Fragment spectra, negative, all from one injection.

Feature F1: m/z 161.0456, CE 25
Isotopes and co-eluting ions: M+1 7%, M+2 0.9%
87.008 100.0 (C3H3O3- (C3H6O2 lost))
161.045 6.8 (C6H9O5- (precursor))
71.050 6.2 (C4H7O- (C2H2O4 lost))
73.029 5.3 (C3H5O2- (C3H4O3 lost))
81.034 4.4 (C5H5O- (CH4O4 lost))
143.035 2.9
Assignment: Composition C6H9O5-; not identified further. Estimated probability 1.00. It comes off at 3.8 min.

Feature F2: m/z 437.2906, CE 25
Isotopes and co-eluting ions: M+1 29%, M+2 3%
391.286 100.0 (C24H39O4- (CH2O2 lost))
202.079 31.3
392.289 21.8
202.101 3.3
437.291 3.1 (C25H41O6- (precursor))
Assignment: Composition C25H41O6-; not identified further. Estimated probability 0.98. It comes off at 20.2 min.

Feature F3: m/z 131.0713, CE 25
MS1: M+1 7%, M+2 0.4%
131.071 100.0 (C6H11O3- (precursor))
85.065 96.4 (C5H9O- (CH2O2 lost))
69.034 8.3 (C4H5O- (C2H6O2 lost))
Assignment: Composition C6H11O3-; not identified further. Estimated probability 1.00. It comes off at 13.6 min.

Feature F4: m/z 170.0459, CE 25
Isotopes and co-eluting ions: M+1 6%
98.061 100.0 (C5H8NO- (C2O3 lost))
150.932 30.4
150.960 24.0
150.941 22.9
150.907 21.7
Assignment: Composition C7H8NO4-; not identified further. May be an in-source fragment. Estimated probability 0.96. It comes off at 2.8 min.

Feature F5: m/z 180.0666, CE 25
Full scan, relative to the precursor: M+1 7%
180.067 100.0 (C9H10NO3- (precursor))
163.040 53.5 (C9H7O3- (NH3 lost))
119.050 50.6 (C8H7O- (CH3NO2 lost))
93.034 17.3 (C6H5O- (C3H5NO2 lost))
72.009 12.4 (C2H2NO2-)
66.974 4.7
136.077 4.5 (C8H10NO- (CO2 lost))
74.024 4.3 (C2H4NO2- glycinate)
165.791 4.0
Assignment: C9H11NO3, seen as [M-H]-. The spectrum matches Tyrosine, NC(Cc1ccc(O)cc1)C(=O)O (MSI level 2). It comes off at 3.7 min.

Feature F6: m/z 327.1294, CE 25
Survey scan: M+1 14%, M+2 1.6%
163.061 100.0 (C6H11O5-)
202.079 75.1
145.051 8.5 (C6H9O4-)
202.101 8.5
73.029 6.6 (C3H5O2-)
164.065 3.7
202.107 3.6
202.114 2.4
Assignment: Composition C12H23O10-; not identified further. Estimated probability 0.93. It comes off at 3.4 min.

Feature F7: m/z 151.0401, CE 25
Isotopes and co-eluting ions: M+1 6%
151.040 100.0 (C8H7O3- (precursor))
123.045 53.7 (C7H7O2- (CO lost))
107.050 39.9 (C7H7O- (CO2 lost))
93.034 24.2 (C6H5O- (C2H2O2 lost))
95.050 10.5 (C6H7O- (C2O2 lost))
133.030 7.4 (C8H5O2- (H2O lost))
65.967 7.1
52.008 6.1
Assignment: C8H7O3-; most likely C8H8O3 as [M-H]-. No structure assigned. Estimated probability 0.97. It comes off at 12.0 min.
Structure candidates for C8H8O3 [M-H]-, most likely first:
- 13% O=C(c1ccccc1)C(O)O
- 6% 2,3-dihydro-1-benzofuran-2,3-diol, OC1Oc2ccccc2C1O
- 5% 3H-2-benzofuran-1,1-diol, OC1(O)OCc2ccccc21
- 76% not listed

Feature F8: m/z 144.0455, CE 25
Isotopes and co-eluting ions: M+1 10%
144.045 100.0 (C9H6NO- (precursor))
116.050 1.2 (C8H6N- (CO lost))
126.035 0.7
Assignment: C9H6NO-; most likely C9H7NO as [M-H]-. No structure assigned. Estimated probability 0.98. It comes off at 14.9 min.
Structure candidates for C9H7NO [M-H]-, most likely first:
- 16% Indole-3-carboxaldehyde, O=Cc1c[nH]c2ccccc12
- 8% Benzoylacetonitrile, N#CCC(=O)c1ccccc1
- 76% not listed

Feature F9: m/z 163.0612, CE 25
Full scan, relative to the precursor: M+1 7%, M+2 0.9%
73.029 100.0 (C3H5O2- (C3H6O3 lost))
163.061 75.0 (C6H11O5- (precursor))
145.050 26.7 (C6H9O4- (H2O lost))
99.045 16.9 (C5H7O2- (CH2O2 + H2O lost))
81.034 10.9 (C5H5O- (CH6O4 lost))
71.013 6.3 (C3H3O2- (C3H8O3 lost))
83.014 4.3 (C4H3O2- (C2H8O3 lost))
83.050 2.8
71.050 2.7
101.024 2.7
Assignment: Composition C6H11O5-; not identified further. Estimated probability 1.00. It comes off at 3.4 min.

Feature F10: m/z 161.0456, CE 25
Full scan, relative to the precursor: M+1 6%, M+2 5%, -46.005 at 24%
101.024 100.0 (C4H5O3- (C2H4O2 lost))
161.046 62.3 (C6H9O5- (precursor))
99.045 42.2 (C5H7O2- (CH2O3 lost))
71.050 34.8 (C4H7O- (C2H2O4 lost))
59.983 18.2
97.105 16.1
116.101 15.6
71.031 15.4
Assignment: Composition C6H9O5-; not identified further. Estimated probability 1.00. It comes off at 10.6 min.

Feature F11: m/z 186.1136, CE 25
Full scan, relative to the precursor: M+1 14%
130.087 100.0 (C6H12NO2- (C3H4O lost))
186.113 30.7 (C9H16NO3- (precursor))
175.971 18.8
118.992 13.9
Assignment: C9H16NO3-; most likely C9H17NO3 as [M-H]-. No structure assigned. Likely class: Carboxylic acids and derivatives. Estimated probability 0.93. It comes off at 14.5 min.

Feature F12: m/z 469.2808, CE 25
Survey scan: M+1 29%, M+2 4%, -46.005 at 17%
202.079 100.0
423.276 86.1 (C24H39O6- (CH2O2 lost))
424.279 59.3
202.101 11.4
425.281 5.9
202.107 5.4
202.050 4.8
202.044 4.3
202.114 2.2
Assignment: Composition C25H41O8-; not identified further. Estimated probability 0.98. It comes off at 16.0 min.

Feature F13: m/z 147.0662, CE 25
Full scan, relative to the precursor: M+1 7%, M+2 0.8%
147.066 100.0 (C6H11O4- (precursor))
85.029 48.9 (C4H5O2- (C2H6O2 lost))
103.040 29.1 (C4H7O3- (C2H4O lost))
57.034 12.9 (C3H5O- (C3H6O3 lost))
71.050 12.9 (C4H7O- (C2H4O3 lost))
56.087 4.5
Assignment: C6H11O4-; most likely C6H12O4 as [M-H]-. No structure assigned. Estimated probability 0.96. It comes off at 8.0 min.

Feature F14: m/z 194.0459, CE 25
100.004 100.0 (C3H2NO3- (C6H6O lost))
93.034 79.6 (C6H5O-)
180.029 55.9 (C8H6NO4- (CH2 lost))
150.056 28.2 (C8H8NO2- (CO2 lost))
74.024 21.7 (C2H4NO2-)
147.070 18.4
Assignment: Composition C9H8NO4-; not identified further. Estimated probability 1.00. It comes off at 11.5 min.

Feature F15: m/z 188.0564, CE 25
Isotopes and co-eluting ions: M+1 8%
128.035 100.0 (C5H6NO3- (C2H4O2 lost))
102.056 90.5 (C4H8NO2- (C3H2O3 lost))
188.056 47.3 (C7H10NO5- (precursor))
59.013 44.1 (C2H3O2- acetate or sugar cross-ring ion)
144.066 36.2 (C6H10NO3- (CO2 lost))
170.046 24.6 (C7H8NO4- (H2O lost))
100.076 16.8 (C5H10NO- (C2O4 lost))
144.923 11.3
146.045 10.5 (C5H8NO4- (C2H2O lost))
58.029 10.2 (C2H4NO-)
Assignment: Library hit: N-acetyl-dl-glutamic acid; C7H11NO5; [M-H]-; CC(O)=NC(CCC(=O)O)C(=O)O. It comes off at 4.5 min.

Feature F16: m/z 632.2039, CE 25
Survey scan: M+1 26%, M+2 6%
202.079 100.0
290.088 54.4 (C11H16NO8-)
632.205 20.3 (C23H38NO19- (precursor))
87.008 19.7 (C3H3O3-)
572.183 10.7 (C21H34NO17- (C2H4O2 lost))
202.101 10.1
470.152 5.8
306.119 5.5 (C12H20NO8-)
202.107 4.8
170.046 4.6 (C7H8NO4-)
Assignment: Composition C23H38NO19-; not identified further. Estimated probability 1.00. It comes off at 3.3 min.

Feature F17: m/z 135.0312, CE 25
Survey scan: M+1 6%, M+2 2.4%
135.031 100.0 (C5H3N4O- (precursor))
92.025 77.9 (C4H2N3- (HNCO lost))
65.014 4.5 (C3HN2- (C2H2N2O lost))
133.015 2.6
Assignment: C5H3N4O-; most likely C5H4N4O as [M-H]-. No structure assigned. Estimated probability 1.00. It comes off at 3.6 min.
Structure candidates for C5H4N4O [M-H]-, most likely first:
- 26% Hypoxanthine, Oc1ncnc2nc[nH]c12
- 16% Allopurinol, Oc1ncnc2n[nH]cc12
- 5% 2-Hydroxypurine, O=c1ncc2[nH]cnc2[nH]1
- 53% not listed

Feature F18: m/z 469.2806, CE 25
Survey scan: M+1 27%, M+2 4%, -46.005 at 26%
423.276 100.0 (C24H39O6- (CH2O2 lost))
424.279 65.3
202.079 57.0
202.096 7.4
425.282 6.5
202.101 6.4
202.107 2.9
Assignment: Composition C25H41O8-; not identified further. Estimated probability 0.98. It comes off at 15.3 min.

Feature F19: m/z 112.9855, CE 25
68.995 100.0 (CF3- (CO2 lost))
112.985 7.6 (C2F3O2- (precursor))
85.029 4.5
66.963 4.2
61.893 3.7
Assignment: C2F3O2-; most likely C2HF3O2 as [M-H]-. No structure assigned. Estimated probability 0.98. It comes off at 12.3 min.
Structure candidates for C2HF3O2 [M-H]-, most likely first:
- 48% Trifluoroacetic acid, O=C(O)C(F)(F)F
- 10% 2,2-difluoro-2-hydroxyacetyl fluoride, O=C(F)C(O)(F)F
- 5% difluoromethyl carbonofluoridate, O=C(F)OC(F)F
- 37% not listed

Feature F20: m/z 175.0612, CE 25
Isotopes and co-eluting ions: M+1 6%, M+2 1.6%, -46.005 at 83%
115.040 100.0 (C5H7O3- (C2H4O2 lost))
146.961 92.8
175.061 84.4 (C7H11O5- (precursor))
118.966 51.9
113.060 39.8 (C6H9O2- (CH2O3 lost))
85.066 37.6 (C5H9O- (C2H2O4 lost))
157.051 14.7 (C7H9O4- (H2O lost))
122.049 13.0
126.971 12.1
93.030 11.1
Assignment: Composition C7H11O5-; not identified further. Estimated probability 1.00. It comes off at 12.7 min.

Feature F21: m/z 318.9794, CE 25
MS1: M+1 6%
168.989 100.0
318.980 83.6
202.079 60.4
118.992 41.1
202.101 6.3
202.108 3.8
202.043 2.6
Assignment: Not annotated. It comes off at 17.7 min.

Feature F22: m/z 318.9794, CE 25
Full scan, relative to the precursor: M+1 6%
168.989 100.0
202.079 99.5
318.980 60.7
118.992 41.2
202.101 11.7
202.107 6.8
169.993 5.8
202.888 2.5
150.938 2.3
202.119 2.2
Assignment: No annotation. It comes off at 19.2 min.

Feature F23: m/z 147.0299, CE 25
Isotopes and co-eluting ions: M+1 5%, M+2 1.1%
129.019 100.0 (C5H5O4- (H2O lost))
85.029 34.1 (C4H5O2- (CH2O3 lost))
147.030 29.4 (C5H7O5- (precursor))
101.024 22.8 (C4H5O3- (CH2O2 lost))
57.034 22.5 (C3H5O- (C2H2O4 lost))
103.040 21.6 (C4H7O3- (CO2 lost))
Assignment: [M-H]-, C5H8O5, O=C(O)CCC(O)C(=O)O, 2-Hydroxyglutaric acid [level 2] Could also be 3-Hydroxyglutaric acid (O=C(O)CC(O)CC(=O)O). It comes off at 3.6 min.

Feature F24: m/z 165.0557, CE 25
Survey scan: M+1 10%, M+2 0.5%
147.045 100.0 (C9H7O2- (H2O lost))
165.056 53.3 (C9H9O3- (precursor))
119.050 35.6 (C8H7O- (CH2O2 lost))
72.993 22.9 (C2HO3- (C7H8 lost))
91.055 3.0
Assignment: Composition C9H9O3-; not identified further. Estimated probability 1.00. It comes off at 14.2 min.

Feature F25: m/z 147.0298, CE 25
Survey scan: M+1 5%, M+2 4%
87.008 100.0 (C3H3O3- (C2H4O2 lost))
147.030 96.6 (C5H7O5- (precursor))
85.029 73.9 (C4H5O2- (CH2O3 lost))
57.034 25.7 (C3H5O- (C2H2O4 lost))
103.040 19.6 (C4H7O3- (CO2 lost))
102.948 18.9
58.959 16.1
129.019 15.8 (C5H5O4- (H2O lost))
59.013 14.7 (C2H3O2- (C3H4O3 lost))
62.998 8.4
Assignment: Composition C5H7O5-; not identified further. Estimated probability 1.00. It comes off at 5.0 min.

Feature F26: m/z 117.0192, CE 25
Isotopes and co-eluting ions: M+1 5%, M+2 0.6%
73.029 100.0 (C3H5O2- (CO2 lost))
99.925 46.9
117.019 34.8 (C4H5O4- (precursor))
99.008 10.2 (C4H3O3- (H2O lost))
Assignment: C4H5O4-; most likely C4H6O4 as [M-H]-. No structure assigned. Estimated probability 0.99. It comes off at 4.6 min.
Structure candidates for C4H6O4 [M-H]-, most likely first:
- 38% Succinic acid, O=C(O)CCC(=O)O
- 62% not listed

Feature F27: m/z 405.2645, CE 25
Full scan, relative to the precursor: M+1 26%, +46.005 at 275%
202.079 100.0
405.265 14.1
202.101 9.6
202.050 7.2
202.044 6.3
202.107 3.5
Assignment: C24H37O5-; most likely C24H38O5 as [M-H]-. No structure assigned. Estimated probability 0.96. It comes off at 17.2 min.
Structure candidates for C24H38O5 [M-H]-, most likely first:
- 18% 7-Ketodeoxycholic acid, CC(CCC(=O)O)C1CCC2C3C(=O)CC4CC(O)CCC4(C)C3CC(O)C12C
- 82% not listed

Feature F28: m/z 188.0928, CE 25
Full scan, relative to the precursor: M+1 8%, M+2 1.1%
188.093 100.0 (C8H14NO4- (precursor))
144.103 19.9 (C7H14NO2- (CO2 lost))
125.097 16.4
116.072 12.6 (C5H10NO2- (C3H4O2 lost))
72.889 8.9
Assignment: Composition C8H14NO4-; not identified further. Estimated probability 0.99. It comes off at 12.7 min.

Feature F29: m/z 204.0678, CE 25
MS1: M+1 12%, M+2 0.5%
204.067 100.0 (C11H10NO3- (precursor))
158.061 76.0 (C10H8NO- (CH2O2 lost))
202.079 51.3
142.066 23.9 (C10H8N- (CH2O3 lost))
186.056 23.2 (C11H8NO2- (H2O lost))
116.050 21.2 (C8H6N- (C3H4O3 lost))
130.066 17.9 (C9H8N- (C2H2O3 lost))
128.050 12.6 (C9H6N- (C2H4O3 lost))
72.993 9.4 (C2HO3-)
202.096 7.3
Assignment: Composition C11H10NO3-; not identified further. Estimated probability 0.92. It comes off at 14.3 min.

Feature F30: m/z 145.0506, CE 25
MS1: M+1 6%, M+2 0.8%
101.060 100.0 (C5H9O2- (CO2 lost))
83.050 91.5 (C5H7O- (CH2O3 lost))
145.050 62.3 (C6H9O4- (precursor))
81.034 18.7 (C5H5O- (CH2O2 + H2O lost))
100.933 9.5
131.048 6.0
59.895 5.0
67.890 5.0
66.023 4.5
Assignment: Composition C6H9O4-; not identified further. Estimated probability 1.00. It comes off at 11.8 min.

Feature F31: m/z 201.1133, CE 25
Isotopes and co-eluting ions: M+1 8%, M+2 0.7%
201.113 100.0 (C10H17O4- (precursor))
139.113 96.4 (C9H15O- (CH2O3 lost))
183.103 19.8 (C10H15O3- (H2O lost))
57.034 3.7
111.082 3.3
68.910 3.1
121.162 2.8
Assignment: C10H17O4-; most likely C10H18O4 as [M-H]-. No structure assigned. Estimated probability 0.90. It comes off at 15.5 min.
Structure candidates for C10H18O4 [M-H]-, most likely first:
- 16% Sebacic acid, O=C(O)CCCCCCCCC(=O)O
- 84% not listed

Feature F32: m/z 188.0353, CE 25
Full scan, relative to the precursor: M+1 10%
144.045 100.0 (C9H6NO- (CO2 lost))
188.035 5.5 (C10H6NO3- (precursor))
125.097 4.7
94.906 2.9
86.878 2.8
Assignment: C10H6NO3-; most likely C10H7NO3 as [M-H]-. No structure assigned. Estimated probability 0.93. It comes off at 13.5 min.
Structure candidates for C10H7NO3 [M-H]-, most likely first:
- 34% Kynurenic acid, O=C(O)c1cc(=O)c2ccccc2[nH]1
- 5% 4-oxo-1H-quinoline-3-carboxylic acid, O=C(O)c1cnc2ccccc2c1O
- 61% not listed

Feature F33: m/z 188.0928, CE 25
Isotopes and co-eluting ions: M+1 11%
188.093 100.0 (C8H14NO4- (precursor))
142.087 78.9 (C7H12NO2- (CH2O2 lost))
114.092 39.0 (C6H12NO- (C2H2O3 lost))
144.923 30.5
Assignment: Composition C8H14NO4-; not identified further. Estimated probability 1.00. It comes off at 9.8 min.

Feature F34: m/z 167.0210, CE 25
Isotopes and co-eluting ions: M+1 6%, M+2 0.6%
167.021 100.0 (C5H3N4O3- (precursor))
124.015 43.9 (C4H2N3O2- (HNCO lost))
96.020 13.8 (C3H2N3O- (C2HNO2 lost))
69.009 5.1 (C2HN2O- (C3H2N2O2 lost))
142.026 3.1
97.004 2.0 (C3HN2O2- (C2H2N2O lost))
98.036 1.5
164.026 1.0
Assignment: Neutral formula C5H4N4O3 ([M-H]-); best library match Uric acid, SMILES Oc1nc(O)c2nc(O)[nH]c2n1. It comes off at 3.5 min.

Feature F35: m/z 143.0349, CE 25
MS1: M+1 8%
81.034 100.0 (C5H5O- (CH2O3 lost))
71.050 82.6 (C4H7O- (C2O3 lost))
103.930 46.5
107.004 46.0
Assignment: Composition C6H7O4-; not identified further. Estimated probability 0.98. It comes off at 3.8 min.
Structure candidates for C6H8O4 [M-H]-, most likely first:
- 28% 2,6-dioxohexanoic acid, O=CCCCC(=O)C(=O)O
- 10% Allylmalonic acid, C=CCC(C(=O)O)C(=O)O
- 4% O=CC=CC(O)CC(=O)O (in silico)
- 58% not listed

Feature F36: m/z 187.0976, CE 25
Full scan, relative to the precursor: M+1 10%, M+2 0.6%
125.097 100.0 (C8H13O- (CH2O3 lost))
187.098 68.4 (C9H15O4- (precursor))
97.066 11.2 (C6H9O- (C3H6O3 lost))
123.081 5.1 (C8H11O- (CH2O2 + H2O lost))
57.034 3.0
Assignment: [M-H]- of C9H16O4: Azelaic acid, O=C(O)CCCCCCCC(=O)O. Estimated probability 0.91. It comes off at 14.7 min.
Structure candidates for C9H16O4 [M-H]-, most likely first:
- 91% Azelaic acid, O=C(O)CCCCCCCC(=O)O
- 9% not listed

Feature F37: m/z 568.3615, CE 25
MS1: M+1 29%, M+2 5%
202.079 100.0
283.265 29.5 (C18H35O2-)
508.342 29.1
509.346 24.5
284.268 14.0
202.101 10.3
202.050 8.1 (C11H8NO3-)
202.044 5.6
510.348 3.8
224.070 3.5
Assignment: Fragments are those of a lysophosphatidylcholine. Mass fits LPC 18:0, C26H54NO7P, as [M+HCOO]-. It comes off at 24.6 min.

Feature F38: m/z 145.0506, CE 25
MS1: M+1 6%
83.050 100.0 (C5H7O- (CH2O3 lost))
101.061 78.0 (C5H9O2- (CO2 lost))
145.051 61.1 (C6H9O4- (precursor))
80.995 30.9
89.922 27.5
55.976 26.3
101.955 26.1
Assignment: Composition C6H9O4-; not identified further. Likely class: Fatty Acyls. Estimated probability 1.00. It comes off at 10.8 min.

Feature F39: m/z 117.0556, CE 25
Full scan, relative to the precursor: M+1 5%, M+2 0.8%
117.055 100.0 (C5H9O3- (precursor))
71.050 76.7 (C4H7O- (CH2O2 lost))
99.925 32.0
73.029 9.0 (C3H5O2- (C2H4O lost))
Assignment: Composition C5H9O3-; not identified further. Estimated probability 0.99. It comes off at 11.7 min.

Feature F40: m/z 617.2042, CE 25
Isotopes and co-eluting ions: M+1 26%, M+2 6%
308.099 100.0 (C11H18NO9-)
87.008 74.5 (C3H3O3-)
170.046 25.4 (C7H8NO4-)
309.102 7.8
202.079 6.0
101.024 5.0 (C4H5O3-)
119.035 4.2 (C4H7O4-)
290.088 4.1 (C11H16NO8-)
98.061 2.6
Assignment: Composition C22H37N2O18-; not identified further. Estimated probability 0.99. It comes off at 2.8 min.

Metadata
Source: Homo sapiens
Instrument: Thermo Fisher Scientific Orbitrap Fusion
Clinical group: maternal vitamin D deficient (25-D <20 ng/mL)
Extract: methanol
Material: infant stool
Sample metadata: chromatography: Reversed phase; Phenomenex Luna C18 (100 mm x 1 mm, 3-micron, 100 angstrom Pore); vitamin d status: Low; sample source: Infant Stool MS Ionization
Study: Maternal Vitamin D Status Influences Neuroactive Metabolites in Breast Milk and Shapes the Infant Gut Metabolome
